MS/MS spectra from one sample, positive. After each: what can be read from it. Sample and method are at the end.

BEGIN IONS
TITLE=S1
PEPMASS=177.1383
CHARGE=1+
84.0806 5 C5H10N+ loss of C6H7N
94.0650 54 C6H8N+ loss of C5H9N
120.0806 22 C8H10N+ loss of C3H7N
134.0963 4 C9H12N+ loss of C2H5N
159.9978 1
177.1384 100 C11H17N2+ precursor
END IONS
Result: Composition C11H17N2+; not identified further. Eluted at 1.5 min.
Chance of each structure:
- N-Methylnicotinium, CN1CCCC1c1ccc[n+](C)c1 as [M]+, p=20%
- Methylnicotine, Cc1ccc(C2CCCN2C)cn1 as [M+H]+, p=6%
- none of these, p=74%

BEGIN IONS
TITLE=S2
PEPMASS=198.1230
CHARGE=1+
60.0810 26 C3H10N+ loss of C6H6N2O2
95.0603 84 C5H7N2+ loss of C4H9NO2
110.0712 8 C5H8N3+ loss of C4H8O2
152.0375 7
152.0819 6 C7H10N3O+ loss of C2H6O
154.1337 100 C8H16N3+ loss of CO2
156.0765 9 C6H10N3O2+ loss of C3H6
198.1237 41 C9H16N3O2+ precursor
END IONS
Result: Composition C9H16N3O2+; not identified further. Eluted at 1.5 min.
Chance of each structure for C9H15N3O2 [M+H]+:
- Hercynine, C[N+](C)(C)C(Cc1cnc[nH]1)C(=O)[O-], p=36%
- CC(CC(=O)O)NCCc1c[nH]cn1, p=3%
- none of these, p=61%

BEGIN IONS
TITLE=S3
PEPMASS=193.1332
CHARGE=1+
60.0446 6 C2H6NO+ loss of C9H11N
84.0806 13 C5H10N+ loss of C6H7NO
107.0727 2 C7H9N+•
114.0548 5
132.0654 5
134.0963 5 C9H12N+ loss of C2H5NO
146.0962 22 C10H12N+ loss of CH5NO
148.0561 3
175.1229 5 C11H15N2+ loss of H2O
193.1335 100 C11H17N2O+ precursor
END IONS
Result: C11H17N2O+; most likely C11H16N2O as [M+H]+. No structure assigned. Eluted at 1.6 min.
Chance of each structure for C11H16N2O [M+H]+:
- Cc1cncc(C2CCC[N+]2(C)[O-])c1, p=13%
- (6-piperidin-2-yl-2-pyridinyl)methanol, OCc1cccc(C2CCCCN2)n1, p=10%
- Cc1ncccc1C1CCC[N+]1(C)[O-] (in silico), p=3%
- none of these, p=74%

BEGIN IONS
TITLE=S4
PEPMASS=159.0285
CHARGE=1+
69.0335 12 C4H5O+ loss of C2H2O4
71.0127 8 C3H3O2+ loss of C3H4O3
83.0601 6
85.0283 100 C4H5O2+ loss of C2H2O3
97.0283 10 C5H5O2+ loss of CH2O3
98.9841 44
113.0708 48
114.0548 4
131.1179 19
159.0288 40 C6H7O5+ precursor
END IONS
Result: Composition C6H7O5+; not identified further. Another ion of the same compound would help confirm this. Eluted at 1.6 min.

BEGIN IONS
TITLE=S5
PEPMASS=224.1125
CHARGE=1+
62.0602 9 C2H8NO+ loss of C6H10O5
74.0600 12 C3H8NO+ loss of C5H10O5
84.0808 7 C5H10N+ loss of C3H8O6
86.0599 21 C4H8NO+ loss of C4H10O5
128.0700 6 C6H10NO2+ loss of C2H8O4
158.0811 12 C7H12NO3+ loss of CH6O3
170.0808 5 C8H12NO3+ loss of 3 H2O
188.0916 38 C8H14NO4+ loss of 2 H2O
206.1020 100 C8H16NO5+ loss of H2O
224.1131 18 C8H18NO6+ precursor
END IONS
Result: C8H18NO6+; most likely C8H17NO6 as [M+H]+. No structure assigned. Likely class: Organooxygen compounds. Eluted at 1.6 min.
Chance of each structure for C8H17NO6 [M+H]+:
- O=CC(NCCO)C(O)C(O)C(O)CO (in silico), p=12%
- 3-(2-hydroxyethylamino)-6-(hydroxymethyl)oxane-2,4,5-triol, OCCNC1C(O)OC(CO)C(O)C1O, p=7%
- OCCNCC1OC(O)(CO)C(O)C1O, p=4%
- none of these, p=77%

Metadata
Source: Homo sapiens
Material: urine
Treatment: smokers
Method: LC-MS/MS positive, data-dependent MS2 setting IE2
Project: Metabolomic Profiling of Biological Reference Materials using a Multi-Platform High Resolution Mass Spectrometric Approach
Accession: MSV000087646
